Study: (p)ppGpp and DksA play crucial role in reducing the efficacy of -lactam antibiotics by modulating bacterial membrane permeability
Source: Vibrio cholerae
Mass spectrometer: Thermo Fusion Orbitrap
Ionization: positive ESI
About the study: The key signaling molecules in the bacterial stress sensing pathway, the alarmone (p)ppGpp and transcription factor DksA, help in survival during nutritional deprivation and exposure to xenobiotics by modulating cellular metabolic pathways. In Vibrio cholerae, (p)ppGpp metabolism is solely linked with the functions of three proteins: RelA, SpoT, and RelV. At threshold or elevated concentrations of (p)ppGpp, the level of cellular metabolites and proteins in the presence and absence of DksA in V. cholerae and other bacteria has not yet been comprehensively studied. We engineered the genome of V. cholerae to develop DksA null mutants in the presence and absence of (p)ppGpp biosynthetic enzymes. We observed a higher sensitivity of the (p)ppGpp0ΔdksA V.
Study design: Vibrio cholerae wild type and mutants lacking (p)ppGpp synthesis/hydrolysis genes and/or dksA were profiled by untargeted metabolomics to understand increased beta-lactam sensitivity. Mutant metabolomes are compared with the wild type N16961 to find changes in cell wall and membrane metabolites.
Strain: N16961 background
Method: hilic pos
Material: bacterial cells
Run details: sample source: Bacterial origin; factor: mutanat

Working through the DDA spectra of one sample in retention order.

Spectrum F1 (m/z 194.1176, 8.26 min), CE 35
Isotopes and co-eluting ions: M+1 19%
x:58.0654 | I:404 | annotation:C3H8N+ (loss of C8H8O2)
x:59.0494 | I:515 | annotation:C3H7O+ (loss of C8H9NO)
x:60.0526 | I:169
x:70.0758 | I:134
x:107.0494 | I:316 | annotation:C7H7O+ (loss of C4H9NO)
x:135.0447 | I:999 | annotation:C8H7O2+ (loss of C3H9N)
x:149.9233 | I:128
x:149.9763 | I:201
x:149.9835 | I:214
x:149.9978 | I:226
x:150.0047 | I:223
x:159.9964 | I:127
x:194.1181 | I:839 | annotation:C11H16NO2+ precursor
What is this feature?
Composition C11H16NO2+; not identified further. Estimated probability 1.00.
Possible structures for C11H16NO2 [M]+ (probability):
  (4-carboxyphenyl)methyl-trimethylazanium, C[N+](C)(C)Cc1ccc(C(=O)O)cc1 22%
  none of these 78%

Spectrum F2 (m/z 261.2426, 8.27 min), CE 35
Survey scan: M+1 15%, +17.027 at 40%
x:55.8988 | I:35
x:57.0703 | I:361 | annotation:C4H9+
x:59.0495 | I:999 | annotation:C3H7O+
x:68.0454 | I:41
x:71.0859 | I:419 | annotation:C5H11+ (loss of C10H22O3)
x:85.1017 | I:293 | annotation:C6H13+ (loss of C9H20O3)
x:103.0760 | I:475 | annotation:C5H11O2+ (loss of C10H22O)
x:160.9019 | I:73
x:176.8762 | I:58
x:183.8841 | I:39
x:257.8162 | I:42
What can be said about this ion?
Likely formula C15H32O3 ([M+H]+, ion C15H33O3+). Class: Organooxygen compounds. Estimated probability 0.96.
Possible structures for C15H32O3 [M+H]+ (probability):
  1-[2-(2-methoxyethoxy)ethoxy]decane, CCCCCCCCCCOCCOCCOC 45%
  none of these 55%

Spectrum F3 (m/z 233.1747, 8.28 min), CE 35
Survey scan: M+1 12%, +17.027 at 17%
x:56.9326 | I:81
x:57.0339 | I:999 | annotation:C3H5O+ (loss of C9H20O3)
x:59.0495 | I:415 | annotation:C3H7O+ (loss of C9H18O3)
x:127.8731 | I:77
Annotation?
Composition C12H25O4+; not identified further. Estimated probability 0.95.
Possible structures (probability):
  3-[3-(3-prop-2-enoxypropoxy)propoxy]propan-1-ol, C=CCOCCCOCCCOCCCO as [M+H]+ 6%
  Tetrapropylene glycol, CC(O)COC(C)COC(C)COC(C)CO as [M+H-H2O]+ 5%
  CC=COC(C)COCC(C)OCC(C)O as [M+H]+ (in silico) 3%
  none of these 86%

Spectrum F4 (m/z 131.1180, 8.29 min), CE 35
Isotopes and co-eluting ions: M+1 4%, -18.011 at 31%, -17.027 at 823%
x:55.0544 | I:139 | annotation:C4H7+ (loss of C2H8N2O)
x:60.0446 | I:546 | annotation:C2H6NO+ (loss of C4H9N)
x:72.0811 | I:999 | annotation:C4H10N+ (loss of C2H5NO)
x:114.0920 | I:771 | annotation:C6H12NO+ (loss of NH3)
What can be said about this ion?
Likely formula C6H14N2O ([M+H]+, ion C6H15N2O+). Class: Carboxylic acids and derivatives. Estimated probability 0.99.

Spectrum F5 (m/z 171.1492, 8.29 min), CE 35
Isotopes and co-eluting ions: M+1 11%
x:55.0545 | I:283 | annotation:C4H7+ (loss of C5H12N2O)
x:72.0449 | I:999 | annotation:C3H6NO+ (loss of C6H13N)
x:89.0713 | I:537 | annotation:C3H9N2O+ (loss of C6H10)
x:90.9867 | I:147
x:112.8964 | I:178
x:118.8420 | I:161
x:120.1173 | I:140
x:171.1498 | I:300 | annotation:C9H19N2O+ precursor
Annotation?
Likely formula C9H18N2O ([M+H]+, ion C9H19N2O+). Estimated probability 0.94.
Possible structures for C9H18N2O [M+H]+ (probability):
  3-Cyclohexyl-1,1-dimethylurea, CN(C)C(=O)NC1CCCCC1 25%
  none of these 75%

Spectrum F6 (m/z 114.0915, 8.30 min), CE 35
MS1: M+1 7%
x:56.9069 | I:13
x:67.0545 | I:30 | annotation:C5H7+ (loss of CH5NO)
x:69.0703 | I:114 | annotation:C5H9+ (loss of CH3NO)
x:71.0859 | I:16 | annotation:C5H11+ (loss of HNCO)
x:72.0811 | I:15 | annotation:C4H10N+ (loss of C2H2O)
x:79.0547 | I:132 | annotation:C6H7+ (loss of H2O + NH3)
x:83.9355 | I:13
x:95.0494 | I:20
x:96.0812 | I:80 | annotation:C6H10N+ (loss of H2O)
x:97.0652 | I:26 | annotation:C6H9O+ (loss of NH3)
x:114.0919 | I:999 | annotation:C6H12NO+ precursor
Which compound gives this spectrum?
Composition C6H12NO+; not identified further. Estimated probability 1.00.

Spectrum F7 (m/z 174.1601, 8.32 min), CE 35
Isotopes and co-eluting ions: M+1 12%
x:51.0208 | I:69
x:58.0655 | I:112 | annotation:C3H8N+ (loss of C5H12N2O)
x:100.0762 | I:999 | annotation:C5H10NO+ (loss of C3H10N2)
x:127.1674 | I:68
x:147.1467 | I:64
x:149.1588 | I:60
x:157.1337 | I:87 | annotation:C8H17N2O+ (loss of NH3)
x:174.1607 | I:219 | annotation:C8H20N3O+ precursor
Annotation?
Likely formula C8H19N3O ([M+H]+, ion C8H20N3O+). Class: Carboxylic acids and derivatives. Estimated probability 0.97.
Possible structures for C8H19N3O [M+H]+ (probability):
  N-[3-(3-aminopropylamino)propyl]acetamide, CC(=O)NCCCNCCCN 63%
  none of these 37%

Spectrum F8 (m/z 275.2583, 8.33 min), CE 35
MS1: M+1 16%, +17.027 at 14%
x:57.0703 | I:301 | annotation:C4H9+
x:59.0495 | I:999 | annotation:C3H7O+
x:69.0702 | I:52 | annotation:C5H9+
x:71.0860 | I:607 | annotation:C5H11+
x:85.1017 | I:557 | annotation:C6H13+ (loss of C10H22O3)
x:117.0915 | I:71 | annotation:C6H13O2+ (loss of C10H22O)
Identity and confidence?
Likely formula C16H34O3 ([M+H]+, ion C16H35O3+). Estimated probability 0.99.
Possible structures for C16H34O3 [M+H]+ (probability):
  1-(1-decoxypropan-2-yloxy)propan-2-ol, CCCCCCCCCCOCC(C)OCC(C)O 11%
  CC(C)CCCC(C)CCOCC(C)OCC(C)O (in silico) 8%
  none of these 81%

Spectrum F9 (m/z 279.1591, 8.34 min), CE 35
x:57.0703 | I:205 | annotation:C4H9+
x:59.0496 | I:410 | annotation:C3H7O+
x:60.0528 | I:46
x:71.0858 | I:101 | annotation:C5H11+
x:72.0892 | I:35
x:85.1014 | I:106 | annotation:C6H13+ (loss of C10H10O4)
x:103.0758 | I:258 | annotation:C5H11O2+ (loss of C11H12O2)
x:104.0791 | I:61
x:121.0289 | I:39
x:121.0862 | I:73 | annotation:C5H13O3+ (loss of C11H10O)
x:149.0240 | I:999 | annotation:C8H5O3+ (loss of C8H18O)
x:173.0522 | I:32
x:201.0470 | I:80
x:219.0578 | I:152
What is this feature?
Composition C16H23O4+; not identified further. Class: Benzene and substituted derivatives. Estimated probability 1.00.
Possible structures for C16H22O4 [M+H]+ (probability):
  Octyl hydrogen phthalate, CCCCCCCCOC(=O)c1ccccc1C(=O)O 15%
  Diisobutyl phthalate, CC(C)COC(=O)c1ccccc1C(=O)OCC(C)C 6%
  Dibutyl phthalate, CCCCOC(=O)c1ccccc1C(=O)OCCCC 5%
  none of these 74%

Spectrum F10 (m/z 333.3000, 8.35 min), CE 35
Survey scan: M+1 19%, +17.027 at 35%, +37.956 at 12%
x:59.0494 | I:999 | annotation:C3H7O+
x:71.0859 | I:792 | annotation:C5H11+
x:78.8729 | I:528
x:127.8513 | I:548
What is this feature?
Composition C19H41O4+; not identified further. Estimated probability 0.93.
Possible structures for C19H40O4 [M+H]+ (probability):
  CC(COC(C)COC(C)C(C)C)OCC(C)OC(C)C(C)C 28%
  CCC(C)COC(C)COC(C)COC(C)COC(C)C(C)C 4%
  none of these 68%

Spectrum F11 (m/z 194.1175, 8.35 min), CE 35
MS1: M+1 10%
x:53.9727 | I:130
x:58.0654 | I:293 | annotation:C3H8N+ (loss of C8H8O2)
x:59.0493 | I:384 | annotation:C3H7O+ (loss of C8H9NO)
x:60.0526 | I:144
x:66.9106 | I:114
x:99.8705 | I:132
x:107.0494 | I:373 | annotation:C7H7O+ (loss of C4H9NO)
x:135.0446 | I:999 | annotation:C8H7O2+ (loss of C3H9N)
x:145.8088 | I:128
x:194.1186 | I:613 | annotation:C11H16NO2+ precursor
Identity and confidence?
Composition C11H16NO2+; not identified further. Estimated probability 1.00.
Possible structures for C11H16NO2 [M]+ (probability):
  (4-carboxyphenyl)methyl-trimethylazanium, C[N+](C)(C)Cc1ccc(C(=O)O)cc1 33%
  none of these 67%

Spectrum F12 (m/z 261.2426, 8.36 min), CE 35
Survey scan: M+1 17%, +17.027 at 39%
x:57.0703 | I:321 | annotation:C4H9+
x:59.0495 | I:999 | annotation:C3H7O+
x:71.0860 | I:480 | annotation:C5H11+ (loss of C10H22O3)
x:71.0880 | I:74
x:85.1017 | I:308 | annotation:C6H13+ (loss of C9H20O3)
x:103.0759 | I:632 | annotation:C5H11O2+ (loss of C10H22O)
x:112.8960 | I:44
x:134.9079 | I:43
x:160.9021 | I:78
Annotation?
Likely formula C15H32O3 ([M+H]+, ion C15H33O3+). Estimated probability 0.97.
Possible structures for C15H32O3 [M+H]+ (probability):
  1-[2-(2-methoxyethoxy)ethoxy]decane, CCCCCCCCCCOCCOCCOC 45%
  none of these 55%

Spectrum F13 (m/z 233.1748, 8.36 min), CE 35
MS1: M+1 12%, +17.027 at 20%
x:57.0339 | I:999 | annotation:C3H5O+ (loss of C9H20O3)
x:59.0495 | I:527 | annotation:C3H7O+ (loss of C9H18O3)
x:82.9776 | I:91
x:146.1868 | I:91
Which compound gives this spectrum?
Composition C12H25O4+; not identified further. Estimated probability 0.97.
Possible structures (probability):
  Tetrapropylene glycol, CC(O)COC(C)COC(C)COC(C)CO as [M+H-H2O]+ 6%
  3-[3-(3-prop-2-enoxypropoxy)propoxy]propan-1-ol, C=CCOCCCOCCCOCCCO as [M+H]+ 5%
  CC=COC(C)COCC(C)OCC(C)O as [M+H]+ (in silico) 3%
  none of these 86%

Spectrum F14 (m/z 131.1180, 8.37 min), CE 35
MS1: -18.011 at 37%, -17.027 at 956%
x:58.0186 | I:107
x:60.0446 | I:458 | annotation:C2H6NO+ (loss of C4H9N)
x:72.0812 | I:999 | annotation:C4H10N+ (loss of C2H5NO)
x:114.0918 | I:881 | annotation:C6H12NO+ (loss of NH3)
x:128.8737 | I:131
Identity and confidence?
Likely formula C6H14N2O ([M+H]+, ion C6H15N2O+). Estimated probability 0.99.

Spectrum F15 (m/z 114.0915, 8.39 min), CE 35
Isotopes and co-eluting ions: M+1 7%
x:67.0544 | I:14 | annotation:C5H7+ (loss of CH5NO)
x:69.0703 | I:95 | annotation:C5H9+ (loss of CH3NO)
x:71.0495 | I:12 | annotation:C4H7O+ (loss of C2H5N)
x:71.0857 | I:14 | annotation:C5H11+ (loss of HNCO)
x:72.0811 | I:16 | annotation:C4H10N+ (loss of C2H2O)
x:79.0547 | I:129 | annotation:C6H7+ (loss of H2O + NH3)
x:86.0968 | I:15 | annotation:C5H12N+ (loss of CO)
x:86.9344 | I:12
x:95.0495 | I:13
x:96.0813 | I:86 | annotation:C6H10N+ (loss of H2O)
x:97.0654 | I:22 | annotation:C6H9O+ (loss of NH3)
x:114.0919 | I:999 | annotation:C6H12NO+ precursor
Which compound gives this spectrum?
Composition C6H12NO+; not identified further. Estimated probability 1.00.

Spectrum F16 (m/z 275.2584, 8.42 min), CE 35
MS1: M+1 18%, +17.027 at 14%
x:57.0703 | I:296 | annotation:C4H9+
x:59.0495 | I:999 | annotation:C3H7O+
x:69.0702 | I:33
x:71.0860 | I:614 | annotation:C5H11+
x:85.1017 | I:530 | annotation:C6H13+ (loss of C10H22O3)
x:117.0916 | I:60 | annotation:C6H13O2+ (loss of C10H22O)
What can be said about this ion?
Likely formula C16H34O3 ([M+H]+, ion C16H35O3+). Estimated probability 0.99.
Possible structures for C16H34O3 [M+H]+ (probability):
  1-(1-decoxypropan-2-yloxy)propan-2-ol, CCCCCCCCCCOCC(C)OCC(C)O 11%
  CC(C)CCCC(C)CCOCC(C)OCC(C)O (in silico) 8%
  none of these 81%

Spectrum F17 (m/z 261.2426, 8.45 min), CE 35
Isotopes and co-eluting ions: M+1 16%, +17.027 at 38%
x:52.9153 | I:34
x:57.0703 | I:324 | annotation:C4H9+
x:59.0496 | I:999 | annotation:C3H7O+
x:71.0860 | I:431 | annotation:C5H11+ (loss of C10H22O3)
x:85.1017 | I:300 | annotation:C6H13+ (loss of C9H20O3)
x:103.0759 | I:500 | annotation:C5H11O2+ (loss of C10H22O)
x:144.9277 | I:37
x:160.9020 | I:68
x:228.8907 | I:34
Annotation?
Likely formula C15H32O3 ([M+H]+, ion C15H33O3+). Class: Organooxygen compounds. Estimated probability 0.97.
Possible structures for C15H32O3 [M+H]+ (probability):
  1-[2-(2-methoxyethoxy)ethoxy]decane, CCCCCCCCCCOCCOCCOC 45%
  none of these 55%

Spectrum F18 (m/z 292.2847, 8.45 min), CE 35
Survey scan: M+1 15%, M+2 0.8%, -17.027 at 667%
x:57.0703 | I:465 | annotation:C4H9+
x:59.0496 | I:999 | annotation:C3H7O+
x:71.0860 | I:495 | annotation:C5H11+
x:85.1017 | I:424 | annotation:C6H13+
x:99.1172 | I:36
x:117.0916 | I:163 | annotation:C6H13O2+ (loss of C10H25NO)
x:135.1022 | I:73 | annotation:C6H15O3+ (loss of C10H23N)
What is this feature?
Likely formula C16H34O3 ([M+NH4]+, ion C16H38NO3+). Estimated probability 0.95.
